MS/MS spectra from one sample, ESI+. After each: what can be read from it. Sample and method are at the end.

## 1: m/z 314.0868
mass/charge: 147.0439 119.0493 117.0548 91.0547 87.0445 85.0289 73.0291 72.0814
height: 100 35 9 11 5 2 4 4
label: [C9H7O2+ (C4H9NO6 lost)] [C8H7O+ (C5H9NO7 lost)] [C5H9O3+ (C8H7NO5 lost)] [C7H7+] [C4H7O2+] - [C3H5O2+] [C4H10N+]
Assignment: Best ion formula, uncertain: C13H16NO8+. Class: Cinnamic acids and derivatives. Collision energy 27.5.

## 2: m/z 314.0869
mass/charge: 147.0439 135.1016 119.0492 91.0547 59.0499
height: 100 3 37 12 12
label: [C9H7O2+ (C4H9NO6 lost)] - [C8H7O+ (C5H9NO7 lost)] [C7H7+] [C3H7O+]
Assignment: Best ion formula, uncertain: C13H16NO8+. Class: Cinnamic acids and derivatives. Collision energy 27.5.

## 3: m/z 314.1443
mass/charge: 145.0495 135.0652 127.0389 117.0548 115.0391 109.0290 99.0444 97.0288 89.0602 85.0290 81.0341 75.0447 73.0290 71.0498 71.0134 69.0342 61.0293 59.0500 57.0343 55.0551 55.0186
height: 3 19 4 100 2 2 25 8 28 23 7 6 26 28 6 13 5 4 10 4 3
label: - [C5H11O4+ (C6H13NO5 lost)] [C6H7O3+ (C5H17NO6 lost)] [C5H9O3+ (C6H15NO6 lost)] - - [C5H7O2+] [C5H5O2+] [C4H9O2+] [C4H5O2+] [C5H5O+] [C3H7O2+] [C3H5O2+] [C4H7O+] [C3H3O2+] [C4H5O+] [C2H5O2+] [C3H7O+] [C3H5O+] - -
Assignment: C11H24NO9+; most likely C11H20O9 as [M+NH4]+. No structure assigned. Collision energy 27.5.

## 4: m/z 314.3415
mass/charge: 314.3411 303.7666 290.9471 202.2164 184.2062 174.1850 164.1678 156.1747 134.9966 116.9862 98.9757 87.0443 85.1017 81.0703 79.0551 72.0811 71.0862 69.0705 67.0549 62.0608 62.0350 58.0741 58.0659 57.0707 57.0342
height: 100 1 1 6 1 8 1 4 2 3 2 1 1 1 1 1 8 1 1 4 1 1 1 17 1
label: [C20H44NO+ (precursor)] - - [C12H28NO+ (C8H16 lost)] [C12H26N+ (C8H18O lost)] [C10H24NO+ (C10H20 lost)] - [C10H22N+ (C10H22O lost)] - - - - [C6H13+] [C6H9+] - [C4H10N+] [C5H11+] [C5H9+] [C5H7+] [C2H8NO+] - - [C3H8N+] [C4H9+] [C3H5O+]
Assignment: C20H44NO+; most likely C20H43NO as [M+H]+. No structure assigned. Class: Organonitrogen compounds. Collision energy 27.5.
Candidates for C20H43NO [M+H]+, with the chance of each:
- 2-[decyl(octyl)amino]ethanol, CCCCCCCCCCN(CCO)CCCCCCCC (0.44)
- not listed (0.56)

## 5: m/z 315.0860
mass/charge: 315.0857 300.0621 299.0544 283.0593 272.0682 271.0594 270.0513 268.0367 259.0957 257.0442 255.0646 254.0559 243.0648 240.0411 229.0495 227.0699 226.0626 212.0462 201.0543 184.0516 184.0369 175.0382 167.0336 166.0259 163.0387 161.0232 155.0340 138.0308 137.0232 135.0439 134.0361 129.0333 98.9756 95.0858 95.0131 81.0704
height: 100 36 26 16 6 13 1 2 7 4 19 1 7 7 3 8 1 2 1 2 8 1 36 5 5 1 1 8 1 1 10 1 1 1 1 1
label: [C17H15O6+ (precursor)] [C16H12O6+•] [C16H11O6+ (CH4 lost)] - [C15H12O5+•] [C15H11O5+ (C2H4O lost)] - - - [C14H9O5+ (C3H6O lost)] [C15H11O4+ (C2H4O2 lost)] - [C14H11O4+ (C3H4O2 lost)] [C14H8O4+•] [C13H9O4+ (C4H6O2 lost)] [C14H11O3+ (C3H4O3 lost)] - - [C12H9O3+ (C5H6O3 lost)] - [C8H8O5+•] [C10H7O3+ (C7H8O3 lost)] [C8H7O4+ (C9H8O2 lost)] [C8H6O4+•] [C9H7O3+ (C8H8O3 lost)] - - [C7H6O3+•] - - [C8H6O2+•] - - - - -
Assignment: [M+H]+, C17H14O6, COc1ccc(-c2coc3cc(O)c(OC)cc3c2=O)cc1O, Odoratin [level 2]. Collision energy 27.5.

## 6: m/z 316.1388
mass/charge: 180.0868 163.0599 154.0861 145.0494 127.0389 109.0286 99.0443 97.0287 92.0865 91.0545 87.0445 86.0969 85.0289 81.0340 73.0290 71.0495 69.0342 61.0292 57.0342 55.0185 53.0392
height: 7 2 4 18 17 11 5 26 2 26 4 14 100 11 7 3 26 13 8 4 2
label: [C6H14NO5+ (C8H8O2 lost)] - [C8H12NO2+ (C6H10O5 lost)] [C6H9O4+ (C8H13NO3 lost)] [C6H7O3+ (C8H15NO4 lost)] [C6H5O2+] [C5H7O2+] [C5H5O2+] - [C7H7+] [C4H7O2+] - [C4H5O2+] [C5H5O+] [C3H5O2+] - [C4H5O+] [C2H5O2+] [C3H5O+] - -
Assignment: C14H22NO7+; most likely C14H18O7 as [M+NH4]+. No structure assigned. Collision energy 27.5.
Candidates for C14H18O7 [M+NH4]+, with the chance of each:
- O=C(Cc1ccccc1)OC1OC(CO)C(O)C(O)C1O (in silico) (0.18)
- O=C(Cc1ccccc1)OC1OC(C(O)CO)C(O)C1O (0.06)
- not listed (0.76)

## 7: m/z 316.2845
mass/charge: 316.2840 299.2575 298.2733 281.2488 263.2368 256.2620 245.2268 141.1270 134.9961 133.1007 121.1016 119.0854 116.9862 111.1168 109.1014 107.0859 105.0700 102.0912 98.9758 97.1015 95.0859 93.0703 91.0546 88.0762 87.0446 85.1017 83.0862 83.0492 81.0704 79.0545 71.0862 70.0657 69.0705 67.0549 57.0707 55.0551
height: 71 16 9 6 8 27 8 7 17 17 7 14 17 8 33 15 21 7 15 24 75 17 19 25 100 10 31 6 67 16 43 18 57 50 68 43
label: [C18H38NO3+ (precursor)] [C18H35O3+ (NH3 lost)] [C18H36NO2+ (H2O lost)] - [C18H31O+ (2 H2O + NH3 lost)] - [C18H29+ (H9NO3 lost)] [C9H17O+ (C9H21NO2 lost)] - [C10H13+ (C8H25NO3 lost)] [C9H13+ (C9H25NO3 lost)] [C9H11+ (C9H27NO3 lost)] - [C8H15+] [C8H13+] [C8H11+] [C8H9+] - - [C7H13+] [C7H11+] [C7H9+] [C7H7+] - [C4H7O2+] [C6H13+] [C6H11+] [C5H7O+] [C6H9+] [C6H7+] [C5H11+] - [C5H9+] [C5H7+] [C4H9+] [C4H7+]
Assignment: Ion formula C18H38NO3+; adduct and structure open. Collision energy 27.5.

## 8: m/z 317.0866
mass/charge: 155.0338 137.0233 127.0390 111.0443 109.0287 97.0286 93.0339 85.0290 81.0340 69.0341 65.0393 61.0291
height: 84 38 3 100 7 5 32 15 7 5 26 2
label: [C7H7O4+ (C6H10O5 lost)] [C7H5O3+ (C6H12O6 lost)] - [C6H7O2+] [C6H5O2+] [C5H5O2+] [C6H5O+] [C4H5O2+] [C5H5O+] [C4H5O+] [C5H5+] -
Assignment: Formula only (level 4): C13H16O9, [M+H]+. Collision energy 27.5.

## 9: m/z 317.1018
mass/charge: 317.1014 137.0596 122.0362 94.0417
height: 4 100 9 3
label: [C17H17O6+ (precursor)] [C8H9O2+ (C9H8O4 lost)] - -
Assignment: C17H17O6+; most likely C17H16O6 as [M+H]+. No structure assigned. Class: Homoisoflavonoids. Collision energy 27.5.
Candidates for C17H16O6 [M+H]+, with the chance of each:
- COc1ccc(CC2COc3cc(O)cc(O)c3C2=O)cc1O (0.25)
- COc1cc(CC2COc3cc(O)cc(O)c3C2=O)ccc1O (0.03)
- not listed (0.72)

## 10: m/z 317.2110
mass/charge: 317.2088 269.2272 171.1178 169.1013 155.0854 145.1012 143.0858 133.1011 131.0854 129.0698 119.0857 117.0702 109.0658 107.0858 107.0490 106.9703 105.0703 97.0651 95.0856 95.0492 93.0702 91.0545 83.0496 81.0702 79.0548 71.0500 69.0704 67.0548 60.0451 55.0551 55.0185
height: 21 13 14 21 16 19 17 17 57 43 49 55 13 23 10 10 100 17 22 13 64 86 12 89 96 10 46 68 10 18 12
label: [C20H29O3+ (precursor)] - [C13H15+ (C7H14O3 lost)] [C13H13+ (C7H16O3 lost)] [C12H11+ (C8H18O3 lost)] [C11H13+ (C9H16O3 lost)] [C11H11+ (C9H18O3 lost)] [C10H13+ (C10H16O3 lost)] [C10H11+ (C10H18O3 lost)] [C10H9+ (C10H20O3 lost)] [C9H11+ (C11H18O3 lost)] [C9H9+] [C7H9O+] [C8H11+] [C7H7O+] - [C8H9+] [C6H9O+] [C7H11+] [C6H7O+] [C7H9+] [C7H7+] [C5H7O+] [C6H9+] [C6H7+] [C4H7O+] [C5H9+] [C5H7+] - [C4H7+] [C3H3O+]
Assignment: Ion formula C20H29O3+; adduct and structure open. Collision energy 27.5.

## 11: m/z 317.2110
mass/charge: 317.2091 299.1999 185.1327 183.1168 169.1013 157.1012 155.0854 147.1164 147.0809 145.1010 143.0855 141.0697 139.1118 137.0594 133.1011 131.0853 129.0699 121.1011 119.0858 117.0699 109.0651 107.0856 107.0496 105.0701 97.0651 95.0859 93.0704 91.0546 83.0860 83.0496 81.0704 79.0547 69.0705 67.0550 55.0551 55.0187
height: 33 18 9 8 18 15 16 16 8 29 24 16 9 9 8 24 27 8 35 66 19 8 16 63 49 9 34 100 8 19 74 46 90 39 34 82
label: [C20H29O3+ (precursor)] [C20H27O2+ (H2O lost)] [C14H17+ (C6H12O3 lost)] [C14H15+ (C6H14O3 lost)] [C13H13+ (C7H16O3 lost)] [C12H13+ (C8H16O3 lost)] [C12H11+ (C8H18O3 lost)] [C11H15+ (C9H14O3 lost)] [C10H11O+ (C10H18O2 lost)] [C11H13+ (C9H16O3 lost)] [C11H11+ (C9H18O3 lost)] [C11H9+ (C9H20O3 lost)] [C9H15O+ (C11H14O2 lost)] [C8H9O2+ (C12H20O lost)] [C10H13+ (C10H16O3 lost)] [C10H11+ (C10H18O3 lost)] [C10H9+ (C10H20O3 lost)] [C9H13+ (C11H16O3 lost)] [C9H11+ (C11H18O3 lost)] [C9H9+] [C7H9O+] [C8H11+] [C7H7O+] [C8H9+] [C6H9O+] [C7H11+] [C7H9+] [C7H7+] [C6H11+] [C5H7O+] [C6H9+] [C6H7+] [C5H9+] [C5H7+] [C4H7+] [C3H3O+]
Assignment: Ion formula C20H29O3+; adduct and structure open. Collision energy 27.5.
Candidates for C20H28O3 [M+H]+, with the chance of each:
- 15-deoxy-PGJ2, CCCCCC=CC=C1C(=O)C=CC1CC=CCCCC(=O)O (0.06)
- 8-deoxy-J2-IsoP, CCCCCC1C(=O)C=CC1=CC=CCC=CCCCC(=O)O (0.04)
- not listed (0.90)

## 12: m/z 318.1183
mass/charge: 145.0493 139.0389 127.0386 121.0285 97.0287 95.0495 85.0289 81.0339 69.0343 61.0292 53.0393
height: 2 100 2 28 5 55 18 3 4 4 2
label: - [C7H7O3+ (C6H13NO5 lost)] - [C7H5O2+ (C6H15NO6 lost)] [C5H5O2+] [C6H7O+] [C4H5O2+] - [C4H5O+] - -
Assignment: Ion formula C13H20NO8+; adduct and structure open. Class: Organooxygen compounds. Collision energy 27.5.

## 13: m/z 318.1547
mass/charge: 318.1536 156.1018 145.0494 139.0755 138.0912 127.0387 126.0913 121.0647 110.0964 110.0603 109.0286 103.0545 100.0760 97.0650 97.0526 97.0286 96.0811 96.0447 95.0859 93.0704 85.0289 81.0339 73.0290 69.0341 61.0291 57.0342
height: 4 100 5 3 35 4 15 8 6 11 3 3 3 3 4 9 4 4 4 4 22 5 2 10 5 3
label: [C14H24NO7+ (precursor)] [C8H14NO2+ (C6H10O5 lost)] [C6H9O4+ (C8H15NO3 lost)] - [C8H12NO+ (C6H12O6 lost)] [C6H7O3+ (C8H17NO4 lost)] [C7H12NO+ (C7H12O6 lost)] [C8H9O+ (C6H15NO6 lost)] [C7H12N+] [C6H8NO+] - - - - - [C5H5O2+] [C6H10N+] - - - [C4H5O2+] [C5H5O+] - [C4H5O+] [C2H5O2+] -
Assignment: C14H24NO7+; most likely C14H23NO7 as [M+H]+. No structure assigned. Collision energy 27.5.

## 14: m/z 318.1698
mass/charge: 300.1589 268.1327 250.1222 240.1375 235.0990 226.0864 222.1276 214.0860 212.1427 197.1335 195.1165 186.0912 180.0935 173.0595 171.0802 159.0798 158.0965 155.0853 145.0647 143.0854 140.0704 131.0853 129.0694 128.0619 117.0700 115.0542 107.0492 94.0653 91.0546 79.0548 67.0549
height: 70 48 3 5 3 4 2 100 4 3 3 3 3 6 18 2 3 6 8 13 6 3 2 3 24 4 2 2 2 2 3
label: [C18H22NO3+ (H2O lost)] [C17H18NO2+ (CH6O2 lost)] - [C16H18NO+ (C2H6O3 lost)] - - - [C13H12NO2+ (C5H12O2 lost)] - - - - - [C11H9O2+ (C7H15NO2 lost)] [C12H11O+ (C6H13NO3 lost)] - - [C12H11+ (C6H13NO4 lost)] [C10H9O+ (C8H15NO3 lost)] [C11H11+ (C7H13NO4 lost)] [C7H10NO2+ (C11H14O2 lost)] - - - [C9H9+] - - - - - -
Assignment: Ion formula C18H24NO4+; adduct and structure open. Class: Benzene and substituted derivatives. Collision energy 27.5.

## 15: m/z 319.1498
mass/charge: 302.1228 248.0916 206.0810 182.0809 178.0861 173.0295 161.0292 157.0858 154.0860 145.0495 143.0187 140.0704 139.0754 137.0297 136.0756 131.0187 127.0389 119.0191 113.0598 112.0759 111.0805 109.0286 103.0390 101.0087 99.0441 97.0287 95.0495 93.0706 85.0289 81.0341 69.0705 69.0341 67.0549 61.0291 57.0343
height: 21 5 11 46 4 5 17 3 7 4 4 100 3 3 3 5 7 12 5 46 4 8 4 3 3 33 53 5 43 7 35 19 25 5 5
label: [C13H20NO7+ (NH3 lost)] [C13H14NO4+ (H9NO3 lost)] [C11H12NO3+ (C2H11NO4 lost)] [C9H12NO3+ (C4H11NO4 lost)] [C10H12NO2+ (C3H11NO5 lost)] - - - [C8H12NO2+ (C5H11NO5 lost)] [C6H9O4+ (C7H14N2O3 lost)] [C2H7O7+ (C11H16N2 lost)] [C7H10NO2+ (C6H13NO5 lost)] - - - - [C6H7O3+ (C7H16N2O4 lost)] - [C6H9O2+] [C6H10NO+] - [C6H5O2+] - - - [C5H5O2+] [C6H7O+] [C7H9+] [C4H5O2+] [C5H5O+] [C5H9+] [C4H5O+] [C5H7+] [C2H5O2+] [C3H5O+]
Assignment: Ion formula C13H23N2O7+; adduct and structure open. Collision energy 27.5.

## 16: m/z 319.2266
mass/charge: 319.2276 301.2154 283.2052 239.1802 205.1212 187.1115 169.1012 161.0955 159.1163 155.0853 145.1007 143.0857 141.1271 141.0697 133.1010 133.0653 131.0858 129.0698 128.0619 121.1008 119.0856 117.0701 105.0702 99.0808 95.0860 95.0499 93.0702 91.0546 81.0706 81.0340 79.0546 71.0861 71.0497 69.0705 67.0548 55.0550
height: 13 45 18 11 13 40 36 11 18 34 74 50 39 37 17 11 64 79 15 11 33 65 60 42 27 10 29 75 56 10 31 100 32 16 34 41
label: [C20H31O3+ (precursor)] - [C20H27O+ (2 H2O lost)] [C18H23+ (C2H8O3 lost)] - [C13H15O+ (C7H16O2 lost)] [C13H13+ (C7H18O3 lost)] [C11H13O+ (C9H18O2 lost)] [C12H15+ (C8H16O3 lost)] [C12H11+ (C8H20O3 lost)] [C11H13+ (C9H18O3 lost)] [C11H11+ (C9H20O3 lost)] [C9H17O+ (C11H14O2 lost)] [C11H9+ (C9H22O3 lost)] [C10H13+ (C10H18O3 lost)] [C9H9O+ (C11H22O2 lost)] [C10H11+ (C10H20O3 lost)] [C10H9+ (C10H22O3 lost)] [C10H8+•] [C9H13+ (C11H18O3 lost)] [C9H11+] [C9H9+] [C8H9+] [C6H11O+] [C7H11+] [C6H7O+] [C7H9+] [C7H7+] [C6H9+] [C5H5O+] [C6H7+] [C5H11+] [C4H7O+] [C5H9+] [C5H7+] [C4H7+]
Assignment: Ion formula C20H31O3+; adduct and structure open. Collision energy 27.5.

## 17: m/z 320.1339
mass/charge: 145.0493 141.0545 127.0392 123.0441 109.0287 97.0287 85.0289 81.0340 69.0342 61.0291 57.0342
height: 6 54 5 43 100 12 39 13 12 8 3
label: [C6H9O4+ (C7H13NO4 lost)] [C7H9O3+ (C6H13NO5 lost)] [C6H7O3+ (C7H15NO5 lost)] [C7H7O2+ (C6H15NO6 lost)] [C6H5O2+] [C5H5O2+] [C4H5O2+] [C5H5O+] [C4H5O+] [C2H5O2+] -
Assignment: C13H22NO8+; most likely C13H18O8 as [M+NH4]+. No structure assigned. Collision energy 27.5.
Candidates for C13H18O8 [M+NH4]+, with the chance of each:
- COc1ccc(O)c(OC2OC(CO)C(O)C(O)C2O)c1 (0.06)
- Methoxybenzenediol + O-Hex, COc1cc(O)ccc1OC1OC(CO)C(O)C(O)C1O (0.04)
- not listed (0.90)

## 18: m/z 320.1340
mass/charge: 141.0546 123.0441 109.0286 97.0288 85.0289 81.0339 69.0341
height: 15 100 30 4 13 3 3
label: [C7H9O3+ (C6H13NO5 lost)] [C7H7O2+ (C6H15NO6 lost)] [C6H5O2+] - [C4H5O2+] - -
Assignment: Ion formula C13H22NO8+; adduct and structure open. Collision energy 27.5.

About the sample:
Species named by the depositors: Alsophila spinulosa
Mass spectrometer: Q Exactive
Dataset: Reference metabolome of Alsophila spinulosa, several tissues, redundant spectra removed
